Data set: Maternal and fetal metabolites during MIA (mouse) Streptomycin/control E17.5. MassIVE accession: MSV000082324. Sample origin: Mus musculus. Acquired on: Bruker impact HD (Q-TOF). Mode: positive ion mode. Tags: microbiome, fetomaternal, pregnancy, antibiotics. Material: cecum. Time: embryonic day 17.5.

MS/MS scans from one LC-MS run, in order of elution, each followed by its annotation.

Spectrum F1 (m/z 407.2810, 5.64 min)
95.0851,19 (C7H11+)
133.1002,20 (C10H13+)
135.1154,15
157.1005,17 (C12H13+)
161.1295,19
173.1302,15
327.2670,34 (C23H35O+ loss of CH4O4)
335.2356,27 (C24H31O+ loss of H8O4)
337.2514,16
353.2473,76 (C24H33O2+ loss of 3 H2O)
354.2478,18
355.2667,32
371.2595,100 (C24H35O3+ loss of 2 H2O)
372.2590,24
389.2701,68 (C24H37O4+ loss of H2O)
391.2876,50
392.2893,16
405.2564,22
Annotation: Composition C24H39O5+; not identified further. Estimated probability 1.00.

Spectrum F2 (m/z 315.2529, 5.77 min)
81.0706,18 (C6H9+)
95.0858,24 (C7H11+)
97.1015,7 (C7H13+)
109.1014,23 (C8H13+)
121.1014,14 (C9H13+ loss of C9H22O4)
123.1155,21
135.1186,8
137.1332,10 (C10H17+ loss of C8H18O4)
165.1264,8 (C11H17O+ loss of C7H18O3)
173.1183,15 (C9H17O3+ loss of C9H18O)
179.1431,8
243.2131,9
261.2215,21 (C18H29O+ loss of 3 H2O)
279.2315,100 (C18H31O2+ loss of 2 H2O)
280.2347,13
297.2406,42 (C18H33O3+ loss of H2O)
298.2466,8
315.2527,7 (C18H35O4+ (precursor))
Annotation: Composition C18H35O4+; not identified further. Estimated probability 1.00.

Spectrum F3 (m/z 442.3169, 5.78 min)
83.0866,6 (C6H11+)
85.0285,100 (C4H5O2+)
86.0328,5
95.0859,8 (C7H11+)
121.0999,11 (C9H13+)
123.0794,7 (C8H11O+)
133.1026,9
144.1024,25 (C7H14NO2+)
149.1359,7
151.1092,7
177.1596,7
231.1758,11 (C16H23O+)
245.2260,7 (C18H29+ loss of C6H15NO6)
249.1814,14
263.2343,8
416.2309,5
425.3372,6
440.2508,5
Annotation: CAR 17:2;O2, C24H43NO6, [M+H]+; acylcarnitine by its class-specific fragments.

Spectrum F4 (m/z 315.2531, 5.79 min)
81.0706,18 (C6H9+)
95.0858,21 (C7H11+)
97.1027,5
109.1021,21 (C8H13+)
121.1010,9 (C9H13+ loss of C9H22O4)
123.1175,12 (C9H15+ loss of C9H20O4)
137.1318,8 (C10H17+ loss of C8H18O4)
147.1170,6 (C11H15+ loss of C7H20O4)
161.1322,7 (C12H17+ loss of C6H18O4)
165.1279,6 (C11H17O+ loss of C7H18O3)
173.1170,17 (C9H17O3+ loss of C9H18O)
179.1440,7
243.2100,8 (C18H27+ loss of H8O4)
261.2215,26 (C18H29O+ loss of 3 H2O)
279.2319,100 (C18H31O2+ loss of 2 H2O)
280.2363,20
297.2423,45 (C18H33O3+ loss of H2O)
315.2521,10 (C18H35O4+ (precursor))
Annotation: Composition C18H35O4+; not identified further. Estimated probability 1.00.

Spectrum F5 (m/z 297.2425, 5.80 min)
81.0703,30 (C6H9+)
93.0711,13 (C7H9+)
95.0835,14
109.1007,14 (C8H13+ loss of C10H20O3)
121.1029,13
123.1172,12 (C9H15+ loss of C9H18O3)
131.0875,12
133.1028,13
135.1171,16 (C10H15+ loss of C8H18O3)
161.1414,11
165.1260,8
173.1287,8
195.1406,8
261.2191,41
262.2261,8
279.2297,100 (C18H31O2+ loss of H2O)
280.2283,20
297.2420,77 (C18H33O3+ (precursor))
Annotation: Composition C18H33O3+; not identified further. Estimated probability 1.00.

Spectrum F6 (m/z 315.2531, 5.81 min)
81.0707,24 (C6H9+)
95.0861,35 (C7H11+)
109.1025,20 (C8H13+)
121.1019,16 (C9H13+ loss of C9H22O4)
123.1163,11 (C9H15+ loss of C9H20O4)
135.1162,12 (C10H15+ loss of C8H20O4)
137.1313,11 (C10H17+ loss of C8H18O4)
147.1168,11 (C11H15+ loss of C7H20O4)
161.1342,13
173.1174,16 (C9H17O3+ loss of C9H18O)
179.1430,9
243.2124,12 (C18H27+ loss of H8O4)
261.2212,33 (C18H29O+ loss of 3 H2O)
262.2279,12
279.2316,100 (C18H31O2+ loss of 2 H2O)
280.2368,32
297.2432,28 (C18H33O3+ loss of H2O)
315.2544,15 (C18H35O4+ (precursor))
Annotation: Composition C18H35O4+; not identified further. Estimated probability 1.00.

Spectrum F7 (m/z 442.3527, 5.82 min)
81.0705,1 (C6H9+)
83.0853,1 (C6H11+)
85.0287,13 (C4H5O2+)
95.0875,1
97.1013,1 (C7H13+)
109.1028,1
121.1026,1
133.1027,1
144.1030,2 (C7H14NO2+)
147.1202,1
161.1319,1 (C12H17+)
189.1645,1 (C14H21+)
221.1552,1 (C14H21O2+)
245.2294,1
263.2375,1 (C18H31O+ loss of C7H17NO4)
365.2648,1
423.3214,1
442.3530,100 (C25H48NO5+ (precursor))
Annotation: Fragments are those of a acylcarnitine. Mass fits CAR 18:1;O, C25H47NO5, as [M+H]+.

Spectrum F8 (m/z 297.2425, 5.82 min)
81.0702,26 (C6H9+)
91.0545,9 (C7H7+)
95.0847,39 (C7H11+)
109.1014,20 (C8H13+ loss of C10H20O3)
121.1008,17 (C9H13+ loss of C9H20O3)
125.0944,24
133.1006,13 (C10H13+ loss of C8H20O3)
137.1407,11
179.1427,13 (C12H19O+ loss of C6H14O2)
183.1414,10
189.1167,11
243.2124,17 (C18H27+ loss of 3 H2O)
248.1466,20
261.2198,20 (C18H29O+ loss of 2 H2O)
262.2193,13
279.2333,100 (C18H31O2+ loss of H2O)
280.2347,38
297.2404,76 (C18H33O3+ (precursor))
Annotation: Composition C18H33O3+; not identified further. Estimated probability 0.99.

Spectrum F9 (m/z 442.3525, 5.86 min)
85.0291,13 (C4H5O2+)
95.0853,4 (C7H11+)
123.1190,2
135.1199,2
149.1288,2
159.1166,5 (C12H15+)
161.1325,4 (C12H17+)
189.1658,6
203.1804,8 (C15H23+)
207.1747,3 (C14H23O+)
215.1441,3 (C15H19O+)
221.1555,2 (C14H21O2+)
221.1901,2 (C15H25O+)
245.2263,3
423.3340,5
423.3707,4
440.3311,3
442.3537,100 (C25H48NO5+ (precursor))
Annotation: Level 3: CAR 18:1;O | C25H47NO5 | [M+H]+.

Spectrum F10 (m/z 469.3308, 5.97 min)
95.0859,5 (C7H11+)
109.1024,5 (C8H13+)
119.0858,6 (C9H11+)
121.1021,7 (C9H13+)
145.0989,5
147.1165,6 (C11H15+)
173.1333,9 (C13H17+)
175.1470,5 (C13H19+)
187.1475,7 (C14H19+)
189.1622,5
191.1794,18 (C14H23+)
203.1794,25 (C15H23+)
205.1942,8 (C15H25+)
217.1961,9 (C16H25+)
219.1375,6 (C14H19O2+)
233.1518,7 (C15H21O2+)
279.1578,8 (C16H23O4+ loss of C14H22)
469.3309,100 (C30H45O4+ (precursor))
Annotation: Composition C30H45O4+; not identified further. Class: Prenol lipids. Estimated probability 1.00.

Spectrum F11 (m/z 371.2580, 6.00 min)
85.0304,8
99.0508,6
131.0891,5
145.1010,13 (C11H13+)
146.1001,8
147.1166,17 (C11H15+)
171.0646,9
199.1495,23 (C15H19+ loss of C9H16O3)
200.1508,6
211.1436,6
222.0947,6
243.1752,6 (C17H23O+ loss of C7H12O2)
309.2384,6
325.2521,54 (C23H33O+ loss of CH2O2)
326.2607,8
334.3014,5
353.2511,25
371.2610,100 (C24H35O3+ (precursor))
Annotation: Composition C24H35O3+; not identified further. May be an in-source fragment. Estimated probability 0.99.

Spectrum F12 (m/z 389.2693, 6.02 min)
145.1018,5 (C11H13+)
147.1171,8 (C11H15+)
199.1490,3
211.1498,4 (C16H19+ loss of C8H18O4)
307.2417,5 (C23H31+ loss of CH6O4)
325.2540,27 (C23H33O+ loss of CH2O2 + H2O)
326.2579,5
335.2376,3
353.2485,11 (C24H33O2+ loss of 2 H2O)
354.2498,4
355.2627,4
371.2590,100 (C24H35O3+ loss of H2O)
372.2629,19
373.2687,3
389.2705,16 (C24H37O4+ (precursor))
Annotation: Composition C24H37O4+; not identified further. Class: Steroids and steroid derivatives. Estimated probability 1.00.

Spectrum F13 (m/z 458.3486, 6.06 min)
85.0282,13 (C4H5O2+)
133.0987,3
135.0805,3 (C9H11O+)
144.1032,3 (C7H14NO2+)
145.1010,3 (C11H13+)
147.1136,2
163.1462,2
173.1341,2
203.1787,3 (C15H23+)
251.2334,3
315.2523,11 (C18H35O4+ loss of C7H13NO2)
415.2072,5
424.3238,2
440.3267,2
441.3324,3
455.3074,3
456.3282,2
458.3474,100 (C25H48NO6+ (precursor))
Annotation: acylcarnitine; CAR 18:1;O2; C25H47NO6; [M+H]+. The places of the oxygens and of any double bond are not determined.

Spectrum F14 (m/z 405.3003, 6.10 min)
105.0699,7 (C8H9+)
115.0751,7 (C6H11O2+)
119.0881,7
133.1010,15 (C10H13+)
135.1165,9 (C10H15+)
147.1181,11 (C11H15+)
159.1187,24
161.1323,14 (C12H17+)
173.1330,11 (C13H17+)
199.1494,10 (C15H19+)
209.1483,9
337.2524,17 (C24H33O+ loss of CH8O3)
355.2628,15 (C24H35O2+ loss of CH6O2)
369.2785,90 (C25H37O2+ loss of 2 H2O)
370.2848,16
387.2904,100 (C25H39O3+ loss of H2O)
388.2928,24
405.3000,65 (C25H41O4+ (precursor))
Annotation: Ion C25H41O4+, likely [M+H]+ of C25H40O4; structure open. Class: Steroids and steroid derivatives. Estimated probability 0.95.

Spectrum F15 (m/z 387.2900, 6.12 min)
121.1005,11 (C9H13+)
133.1020,15 (C10H13+)
147.1156,17 (C11H15+)
149.1320,12 (C11H17+)
159.1187,15
161.1329,11 (C12H17+)
162.1381,9
173.1322,12 (C13H17+)
209.1538,12 (C13H21O2+ loss of C12H18O)
213.1643,11 (C16H21+ loss of C9H18O3)
239.1810,8 (C18H23+ loss of C7H16O3)
319.2451,8
337.2510,26 (C24H33O+ loss of CH6O2)
355.2646,9 (C24H35O2+ loss of CH4O)
356.2663,9
369.2807,94 (C25H37O2+ loss of H2O)
370.2801,20
387.2892,100 (C25H39O3+ (precursor))
Annotation: Composition C25H39O3+; not identified further. Class: Steroids and steroid derivatives. Estimated probability 1.00. Co-elutes with F14, which gives this ion as a fragment: possibly formed in the source.

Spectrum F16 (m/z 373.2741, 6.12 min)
95.0850,11 (C7H11+)
121.1007,17 (C9H13+)
131.0850,10 (C10H11+)
147.1207,9
159.1144,9
199.1471,17 (C15H19+ loss of C9H18O3)
211.1456,7
221.1542,9 (C14H21O2+ loss of C10H16O)
240.1280,7
261.1920,7
337.2671,9
338.2607,7
354.2475,8
355.2637,100 (C24H35O2+ loss of H2O)
356.2679,27
371.2629,17
371.2984,29
373.2742,93 (C24H37O3+ (precursor))
Annotation: Composition C24H37O3+; not identified further. Class: Steroids and steroid derivatives. Estimated probability 1.00.

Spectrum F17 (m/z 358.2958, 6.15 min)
85.0288,31 (C4H5O2+)
86.1070,1
144.1015,3 (C7H14NO2+)
148.1198,1
166.0680,1
171.1245,1
183.1926,1
196.9677,1
197.1915,6 (C13H25O+ loss of C7H15NO3)
223.1691,1
238.1165,1
271.1579,1
299.2205,9 (C17H31O4+ loss of C3H9N)
300.2192,1
325.3699,1
343.2609,1
356.1792,1
358.2940,100 (C20H40NO4+ (precursor))
Annotation: Lipid: CAR 13:0 (C20H39NO4, [M+H]+).

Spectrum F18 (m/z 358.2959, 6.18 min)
85.0289,17 (C4H5O2+)
113.0988,1
125.0582,1
141.0939,1
144.1018,2 (C7H14NO2+)
165.0592,1
197.1887,3 (C13H25O+ loss of C7H15NO3)
203.1318,1
219.1342,2
278.8904,1
293.1075,2
299.2235,9 (C17H31O4+ loss of C3H9N)
300.2272,2
307.2180,2
323.2035,2
341.2162,3
356.2366,2
358.2954,100 (C20H40NO4+ (precursor))
Annotation: acylcarnitine; CAR 13:0; C20H39NO4; [M+H]+.

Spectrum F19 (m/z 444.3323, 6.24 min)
85.0286,17 (C4H5O2+)
122.1042,3
125.0994,4
131.0879,3
144.1008,5 (C7H14NO2+)
153.1273,3 (C10H17O+)
161.1349,3
163.1137,2
199.1294,2
223.2057,5 (C15H27O+)
287.2211,8 (C16H31O4+ loss of C8H15NO2)
325.2368,2 (C19H33O4+ loss of C5H13NO2)
411.2935,4
425.3390,4
427.3257,2
441.2947,3
442.2962,3
444.3321,100 (C24H46NO6+ (precursor))
Annotation: Lipid: CAR 17:1;O2 (C24H45NO6, [M+H]+).

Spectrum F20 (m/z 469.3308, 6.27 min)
95.0857,7 (C7H11+)
119.0846,7 (C9H11+)
133.1009,9 (C10H13+)
135.1168,8 (C10H15+)
149.1324,8 (C11H17+)
161.1302,7
187.1515,7
207.1741,8 (C14H23O+)
233.1942,8
261.1395,7
275.1639,10 (C17H23O3+ loss of C13H22O)
303.2011,7
411.2902,8 (C27H39O3+ loss of C3H6O)
433.3045,7
439.3247,15
451.3211,26 (C30H43O3+ loss of H2O)
453.3003,11 (C29H41O4+ loss of CH4)
469.3304,100 (C30H45O4+ (precursor))
Annotation: Composition C30H45O4+; not identified further. Estimated probability 1.00.

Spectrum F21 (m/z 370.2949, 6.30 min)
85.0289,27 (C4H5O2+)
97.0671,2
113.0907,2
142.0467,2
144.1033,4
157.0536,2
179.0345,3
189.0435,2
191.1830,3
231.2147,2
280.1474,3
295.2236,2
311.2209,10 (C18H31O4+ loss of C3H9N)
312.2234,3
350.2419,3
368.1887,4
368.2524,3
370.2956,100 (C21H40NO4+ (precursor))
Annotation: Level 3: CAR 14:1 | C21H39NO4 | [M+H]+.

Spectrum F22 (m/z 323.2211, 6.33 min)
111.0447,4 (C6H7O2+)
123.0440,73 (C7H7O2+)
124.0469,5
135.1173,3
137.0575,5
262.1465,3
277.2156,8 (C18H29O2+ loss of CH2O2)
301.1837,4
305.1480,4
305.2102,100 (C19H29O3+ loss of H2O)
306.2152,23
321.2533,5
323.2201,61 (C19H31O4+ (precursor))
Annotation: Ion C19H31O4+, likely [M+H]+ of C19H30O4; structure open. Estimated probability 0.93.
Ranked candidates for C19H30O4 [M+H]+: O=C(O)CCCCCCCCCCCCc1cc(O)cc(O)c1 (in silico) (0.17) | something else (0.83)

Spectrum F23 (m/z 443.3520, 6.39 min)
95.0860,16 (C7H11+)
119.0859,12 (C9H11+)
121.1011,28 (C9H13+)
133.1003,26 (C10H13+)
147.1189,20
149.1326,24 (C11H17+)
175.1507,12
177.1647,45 (C13H21+)
189.1634,25 (C14H21+)
203.1792,20 (C15H23+)
231.1747,16 (C16H23O+)
249.1850,29 (C16H25O2+ loss of C13H22O)
395.3294,22
407.3311,26 (C29H43O+ loss of 2 H2O)
413.3397,24
425.3424,100 (C29H45O2+ loss of H2O)
426.3426,29
443.3534,69 (C29H47O3+ (precursor))
Annotation: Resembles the [M+H-H2O]+ spectrum of ChenoDeoxyCholic acid (CC(CCC(=O)O)C1CCC2C3C(O)CC4CC(O)CCC4(C)C3CCC12C, m/z 375.2894); the precursor differs by +C5H8. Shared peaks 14, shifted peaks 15. Ion formula C29H47O3+. The link is tentative.

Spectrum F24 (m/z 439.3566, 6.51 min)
95.0860,13 (C7H11+)
109.1002,10 (C8H13+)
121.0991,9
133.0989,9
135.1159,8 (C10H15+)
149.1320,14 (C11H17+)
189.1630,15 (C14H21+)
191.1779,22 (C14H23+)
201.1627,19 (C15H21+)
203.1797,29 (C15H23+)
205.1953,29 (C15H25+)
206.1981,8
217.1955,8 (C16H25+)
247.1695,18 (C16H23O2+ loss of C14H24)
261.1840,10 (C17H25O2+ loss of C13H22)
413.0239,14
437.1934,15
439.3579,100 (C30H47O2+ (precursor))
Annotation: Composition C30H47O2+; not identified further. Class: Prenol lipids. Estimated probability 1.00.

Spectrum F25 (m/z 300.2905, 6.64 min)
83.0878,4
108.0902,4
131.0822,4
145.0808,5
159.1232,5
161.1285,4
169.0962,4
176.0927,4
189.0094,5
202.0519,4
211.2056,6 (C14H27O+ loss of C4H11NO)
252.2748,16
264.2619,4
282.2330,5
282.2805,100 (C18H36NO+ loss of H2O)
283.2830,13
288.1882,7
300.2880,12 (C18H38NO2+ (precursor))
Annotation: Composition C18H38NO2+; not identified further. Estimated probability 1.00.

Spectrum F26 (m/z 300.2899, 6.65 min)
85.1007,4 (C6H13+)
95.0838,11
121.0993,6
130.0767,5
200.1519,4
203.1740,4
211.2087,5
252.2685,11 (C17H34N+ loss of CH4O2)
257.1651,4
263.1286,4
264.2745,5
282.2409,4
282.2787,100 (C18H36NO+ loss of H2O)
283.2856,16
284.2774,4
287.6892,5
297.0770,4
300.2906,11 (C18H38NO2+ (precursor))
Annotation: Composition C18H38NO2+; not identified further. Estimated probability 1.00.

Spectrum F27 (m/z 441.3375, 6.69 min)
121.1019,16 (C9H13+)
135.1174,13 (C10H15+)
145.1010,16 (C11H13+)
155.0099,24
159.1181,13 (C12H15+)
163.1496,16
177.1637,20 (C13H21+)
187.1488,16 (C14H19+)
191.1819,22
201.1633,13 (C15H21+)
203.1781,23 (C15H23+)
229.0466,16
247.1705,15 (C16H23O2+ loss of C13H22O)
395.3313,22 (C28H43O+ loss of CH2O2)
423.3248,72 (C29H43O2+ loss of H2O)
424.3332,22
439.3562,29
441.3364,100 (C29H45O3+ (precursor))
Annotation: Composition C29H45O3+; not identified further. Estimated probability 0.99.

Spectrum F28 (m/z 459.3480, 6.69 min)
95.0850,17 (C7H11+)
109.1034,22
133.1022,20 (C10H13+)
161.1331,24 (C12H17+)
177.1633,27 (C13H21+)
187.1487,21 (C14H19+)
189.1662,18
191.1794,17 (C14H23+)
203.1773,34
205.1584,16 (C14H21O+)
233.1528,36 (C15H21O2+)
395.3293,38 (C28H43O+ loss of CH2O2 + H2O)
413.3365,16
423.3244,17 (C29H43O2+ loss of 2 H2O)
441.3381,100 (C29H45O3+ loss of H2O)
442.3340,28
457.3668,46
459.3490,53 (C29H47O4+ (precursor))
Annotation: Composition C29H47O4+; not identified further. Estimated probability 1.00.
Ranked candidates for C29H46O4 [M+H]+: Platanic acid, CC(=O)C1CCC2(C(=O)O)CCC3(C)C(CCC4C5(C)CCC(O)C(C)(C)C5CCC43C)C12 (0.18) | something else (0.82)

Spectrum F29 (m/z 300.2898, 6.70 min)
81.0704,21 (C6H9+)
83.0844,14 (C6H11+)
88.0735,22
106.0892,14
107.0880,12
135.1183,8
141.1279,8 (C9H17O+ loss of C9H21NO)
149.1332,12 (C11H17+ loss of C7H21NO2)
200.0861,8
212.0697,11
245.1029,13
279.1790,13
282.2203,10
282.2803,100 (C18H36NO+ loss of H2O)
283.2886,29
288.1747,12
291.1792,10
297.6874,8
Annotation: Composition C18H38NO2+; not identified further. Estimated probability 0.99.
